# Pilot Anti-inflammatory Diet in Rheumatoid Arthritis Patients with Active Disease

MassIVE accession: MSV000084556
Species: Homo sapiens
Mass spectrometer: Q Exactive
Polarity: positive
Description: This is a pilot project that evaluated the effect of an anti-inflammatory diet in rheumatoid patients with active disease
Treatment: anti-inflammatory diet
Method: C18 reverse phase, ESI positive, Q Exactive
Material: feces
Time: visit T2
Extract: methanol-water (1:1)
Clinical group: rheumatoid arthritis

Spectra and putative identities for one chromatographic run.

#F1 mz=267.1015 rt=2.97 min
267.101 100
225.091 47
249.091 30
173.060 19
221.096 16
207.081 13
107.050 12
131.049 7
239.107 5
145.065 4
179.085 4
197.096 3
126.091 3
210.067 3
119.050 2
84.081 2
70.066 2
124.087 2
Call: Ion formula C17H15O3+; adduct and structure open. (p = 1.00).
Peak formulas, by exact mass: 267.101 C17H15O3+ (precursor); 249.091 C17H13O2+; 239.107 C16H15O2+; 225.091 C15H13O2+; 221.096 C16H13O+; 207.081 C15H11O+; 197.096 C14H13O+; 179.085 C14H11+; 173.060 C11H9O2+; 145.065 C10H9O+; 131.049 C9H7O+; 119.050 C8H7O+; 107.050 C7H7O+

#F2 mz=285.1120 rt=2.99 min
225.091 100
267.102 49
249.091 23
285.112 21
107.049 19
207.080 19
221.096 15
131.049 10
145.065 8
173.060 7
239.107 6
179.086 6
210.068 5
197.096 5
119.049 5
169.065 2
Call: C17H17O4+; most likely C17H16O4 as [M+H]+. No structure assigned. (p = 0.96).
Peak formulas, by exact mass: 285.112 C17H17O4+ (precursor); 267.102 C17H15O3+; 249.091 C17H13O2+; 239.107 C16H15O2+; 225.091 C15H13O2+; 221.096 C16H13O+; 207.080 C15H11O+; 197.096 C14H13O+; 179.086 C14H11+; 173.060 C11H9O2+; 145.065 C10H9O+; 131.049 C9H7O+; 119.049 C8H7O+; 107.049 C7H7O+

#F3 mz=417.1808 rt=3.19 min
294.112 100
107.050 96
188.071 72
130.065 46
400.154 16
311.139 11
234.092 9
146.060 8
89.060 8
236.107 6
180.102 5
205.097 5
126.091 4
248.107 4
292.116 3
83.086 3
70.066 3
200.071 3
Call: C25H25N2O4+; most likely C25H24N2O4 as [M+H]+. No structure assigned. (p = 0.97).
Peak formulas, by exact mass: 400.154 C25H22NO4+; 311.139 C18H19N2O3+; 294.112 C18H16NO3+; 236.107 C16H14NO+; 234.092 C16H12NO+; 205.097 C11H13N2O2+; 188.071 C11H10NO2+; 180.102 C10H14NO2+; 146.060 C9H8NO+; 130.065 C9H8N+; 126.091 C7H12NO+; 107.050 C7H7O+

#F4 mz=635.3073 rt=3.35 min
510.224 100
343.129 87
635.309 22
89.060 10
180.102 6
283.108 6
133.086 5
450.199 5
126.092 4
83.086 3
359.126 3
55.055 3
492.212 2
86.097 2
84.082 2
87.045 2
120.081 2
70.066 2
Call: C34H43N4O8+; most likely C34H42N4O8 as [M+H]+. No structure assigned. Class: Tetrapyrroles and derivatives. (p = 0.96).
Peak formulas, by exact mass: 635.309 C34H43N4O8+ (precursor); 510.224 C27H32N3O7+; 343.129 C18H19N2O5+; 283.108 C16H15N2O3+; 180.102 C10H14NO2+; 126.092 C7H12NO+

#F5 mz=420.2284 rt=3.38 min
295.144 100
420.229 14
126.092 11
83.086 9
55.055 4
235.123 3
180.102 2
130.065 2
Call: Ion formula probably C25H30N3O3+. (p = 0.71).
Peak formulas, by exact mass: 420.229 C25H30N3O3+ (precursor); 295.144 C18H19N2O2+; 126.092 C7H12NO+; 83.086 C6H11+

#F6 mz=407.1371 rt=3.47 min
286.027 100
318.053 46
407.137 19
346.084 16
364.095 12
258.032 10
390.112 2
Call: Neutral formula C20H23ClN2O5 ([M+H]+); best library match Amlodipine metabolite M9, SMILES CCOC(=O)c1c(COCCN)nc(C)c(C(=O)OC)c1-c1ccccc1Cl.
Peak formulas, by exact mass: 407.137 C20H24ClN2O5+ (precursor); 390.112 C20H21ClNO5+; 364.095 C18H19ClNO5+; 346.084 C18H17ClNO4+ (piece *Cc1nc(C)c(C(=O)OC)c(-c2ccccc2Cl)c1C(=O)OCC); 318.053 C16H13ClNO4+

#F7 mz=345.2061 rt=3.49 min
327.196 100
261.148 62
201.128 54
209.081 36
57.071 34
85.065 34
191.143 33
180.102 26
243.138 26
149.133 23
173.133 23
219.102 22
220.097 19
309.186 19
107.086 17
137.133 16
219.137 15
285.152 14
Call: Ion formula C21H29O4+; adduct and structure open. (p = 1.00).
Peak formulas, by exact mass: 327.196 C21H27O3+; 309.186 C21H25O2+; 261.148 C16H21O3+; 243.138 C16H19O2+; 219.102 C13H15O3+; 209.081 C11H13O4+; 201.128 C14H17O+; 191.143 C13H19O+; 173.133 C13H17+; 149.133 C11H17+; 137.133 C10H17+; 107.086 C8H11+; 85.065 C5H9O+; 57.071 C4H9+

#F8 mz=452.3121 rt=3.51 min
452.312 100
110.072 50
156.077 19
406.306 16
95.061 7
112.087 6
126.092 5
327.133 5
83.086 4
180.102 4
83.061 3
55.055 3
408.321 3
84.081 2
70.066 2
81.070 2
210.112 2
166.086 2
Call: Level 3: related to FA 14:1 amide of histidine, with +C4H8O2 (+88.0524 Da). Likely C24H41N3O5, observed as [M+H]+. The link is tentative.
Peak formulas, by exact mass: 452.312 C24H42N3O5+ (precursor); 406.306 C23H40N3O3+; 156.077 C6H10N3O2+; 110.072 C5H8N3+; 95.061 C5H7N2+; 83.061 C4H7N2+

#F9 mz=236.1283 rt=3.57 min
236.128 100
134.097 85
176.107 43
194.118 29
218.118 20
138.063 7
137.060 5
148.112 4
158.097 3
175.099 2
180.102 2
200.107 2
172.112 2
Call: Ion formula C13H18NO3+; adduct and structure open. (p = 1.00).
Peak formulas, by exact mass: 236.128 C13H18NO3+ (precursor); 218.118 C13H16NO2+; 194.118 C11H16NO2+; 176.107 C11H14NO+; 158.097 C11H12N+; 148.112 C10H14N+; 137.060 C8H9O2+; 134.097 C9H12N+

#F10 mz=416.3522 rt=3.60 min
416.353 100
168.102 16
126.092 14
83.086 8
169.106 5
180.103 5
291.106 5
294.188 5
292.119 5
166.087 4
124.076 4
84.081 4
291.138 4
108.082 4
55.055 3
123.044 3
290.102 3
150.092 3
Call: Ion formula C27H46NO2+; adduct and structure open. (p = 0.94).
Peak formulas, by exact mass: 416.353 C27H46NO2+ (precursor); 180.103 C10H14NO2+; 168.102 C9H14NO2+; 166.087 C9H12NO2+; 150.092 C9H12NO+; 126.092 C7H12NO+; 124.076 C7H10NO+; 123.044 C7H7O2+; 108.082 C7H10N+; 84.081 C5H10N+; 83.086 C6H11+; 55.055 C4H7+

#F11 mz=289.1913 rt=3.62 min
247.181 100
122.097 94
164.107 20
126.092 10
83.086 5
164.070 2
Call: Ion formula C17H25N2O2+; adduct and structure open. (p = 0.97).
Peak formulas, by exact mass: 247.181 C15H23N2O+; 164.107 C10H14NO+; 126.092 C7H12NO+; 122.097 C8H12N+; 83.086 C6H11+

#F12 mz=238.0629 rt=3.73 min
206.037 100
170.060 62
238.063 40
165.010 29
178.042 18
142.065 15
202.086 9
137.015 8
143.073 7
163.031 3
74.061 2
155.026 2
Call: Ion formula C12H13ClNO2+; adduct and structure open. (p = 1.00).
Peak formulas, by exact mass: 238.063 C12H13ClNO2+ (precursor); 206.037 C11H9ClNO+; 202.086 C12H12NO2+; 178.042 C10H9ClN+; 170.060 C11H8NO+; 165.010 C9H6ClO+; 142.065 C10H8N+; 137.015 C8H6Cl+

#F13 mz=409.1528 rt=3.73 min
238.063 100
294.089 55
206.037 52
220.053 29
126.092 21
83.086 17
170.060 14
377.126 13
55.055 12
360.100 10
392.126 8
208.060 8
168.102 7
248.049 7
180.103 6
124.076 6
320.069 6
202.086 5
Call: Formula C20H25ClN2O5, ion [M+H]+. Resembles amlodipine (CCOC(=O)C1=C(COCCN)NC(C)=C(C(=O)OC)C1c1ccccc1Cl) but not peak for peak; possibly an isomer.
Peak formulas, by exact mass: 392.126 C20H23ClNO5+; 377.126 C19H22ClN2O4+; 360.100 C19H19ClNO4+; 320.069 C16H15ClNO4+; 294.089 C15H17ClNO3+; 248.049 C13H11ClNO2+; 238.063 C12H13ClNO2+; 220.053 C12H11ClNO+; 208.060 C10H10NO4+; 206.037 C11H9ClNO+; 202.086 C12H12NO2+; 170.060 C11H8NO+

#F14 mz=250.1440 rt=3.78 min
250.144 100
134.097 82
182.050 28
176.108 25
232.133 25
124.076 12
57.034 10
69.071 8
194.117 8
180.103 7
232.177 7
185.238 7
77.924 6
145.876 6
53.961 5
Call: Ion formula C14H20NO3+; adduct and structure open. (p = 0.94).
Peak formulas, by exact mass: 250.144 C14H20NO3+ (precursor); 232.133 C14H18NO2+; 194.117 C11H16NO2+; 180.103 C10H14NO2+; 176.108 C11H14NO+; 134.097 C9H12N+; 124.076 C7H10NO+; 69.071 C5H9+; 57.034 C3H5O+

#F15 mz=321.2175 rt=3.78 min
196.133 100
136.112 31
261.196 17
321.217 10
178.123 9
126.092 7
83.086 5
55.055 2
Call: Ion formula probably C18H29N2O3+. (p = 0.81).
Peak formulas, by exact mass: 321.217 C18H29N2O3+ (precursor); 261.196 C16H25N2O+; 196.133 C11H18NO2+; 178.123 C11H16NO+; 136.112 C9H14N+; 126.092 C7H12NO+; 83.086 C6H11+

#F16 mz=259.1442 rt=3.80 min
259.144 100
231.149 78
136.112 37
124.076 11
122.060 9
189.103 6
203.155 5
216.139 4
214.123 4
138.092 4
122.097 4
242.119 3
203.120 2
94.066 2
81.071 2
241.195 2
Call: C15H19N2O2+; most likely C15H18N2O2 as [M+H]+. No structure assigned. (p = 0.84).
Possible structures for C15H18N2O2 [M+H]+ (probability): CCC1=C(C)C(=O)NC1=Cc1[nH]c(C=O)c(C)c1C 33%; not listed 67%
Peak formulas, by exact mass: 259.144 C15H19N2O2+ (precursor); 231.149 C14H19N2O+; 216.139 C14H18NO+; 214.123 C14H16NO+; 203.155 C13H19N2+; 189.103 C11H13N2O+; 138.092 C8H12NO+; 136.112 C9H14N+; 124.076 C7H10NO+; 122.097 C8H12N+; 122.060 C7H8NO+

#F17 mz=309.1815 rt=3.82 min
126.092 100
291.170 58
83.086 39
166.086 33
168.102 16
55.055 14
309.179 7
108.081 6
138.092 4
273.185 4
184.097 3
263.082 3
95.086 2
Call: Formula only (level 4): C16H24N2O4, [M+H]+.
Peak formulas, by exact mass: 309.179 C16H25N2O4+ (precursor); 291.170 C16H23N2O3+; 168.102 C9H14NO2+; 166.086 C9H12NO2+; 138.092 C8H12NO+; 126.092 C7H12NO+; 108.081 C7H10N+; 83.086 C6H11+; 55.055 C4H7+

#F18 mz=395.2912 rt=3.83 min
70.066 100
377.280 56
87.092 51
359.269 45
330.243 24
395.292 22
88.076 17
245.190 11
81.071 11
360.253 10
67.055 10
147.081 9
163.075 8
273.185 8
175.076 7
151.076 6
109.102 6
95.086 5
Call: C22H39N2O4+; most likely C22H38N2O4 as [M+H]+. No structure assigned. (p = 0.84).
Peak formulas, by exact mass: 395.292 C22H39N2O4+ (precursor); 377.280 C22H37N2O3+; 360.253 C22H34NO3+; 359.269 C22H35N2O2+; 330.243 C21H32NO2+; 245.190 C17H25O+; 175.076 C11H11O2+; 163.075 C10H11O2+; 151.076 C9H11O2+; 147.081 C10H11O+; 109.102 C8H13+; 95.086 C7H11+; 88.076 C4H10NO+; 87.092 C4H11N2+; 81.071 C6H9+; 70.066 C4H8N+; 67.055 C5H7+

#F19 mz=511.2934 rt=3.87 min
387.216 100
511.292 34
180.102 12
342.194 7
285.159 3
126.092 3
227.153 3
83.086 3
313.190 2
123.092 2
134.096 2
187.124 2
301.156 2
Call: Unknown.

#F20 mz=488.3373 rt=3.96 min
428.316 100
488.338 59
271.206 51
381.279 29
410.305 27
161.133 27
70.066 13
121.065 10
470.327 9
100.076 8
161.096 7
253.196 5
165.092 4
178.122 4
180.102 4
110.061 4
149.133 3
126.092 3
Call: Ion formula C29H46NO5+; adduct and structure open. (p = 1.00).
Peak formulas, by exact mass: 488.338 C29H46NO5+ (precursor); 470.327 C29H44NO4+; 428.316 C27H42NO3+; 410.305 C27H40NO2+; 381.279 C26H37O2+; 271.206 C19H27O+; 253.196 C19H25+; 161.133 C12H17+; 161.096 C11H13O+; 121.065 C8H9O+; 100.076 C5H10NO+; 70.066 C4H8N+
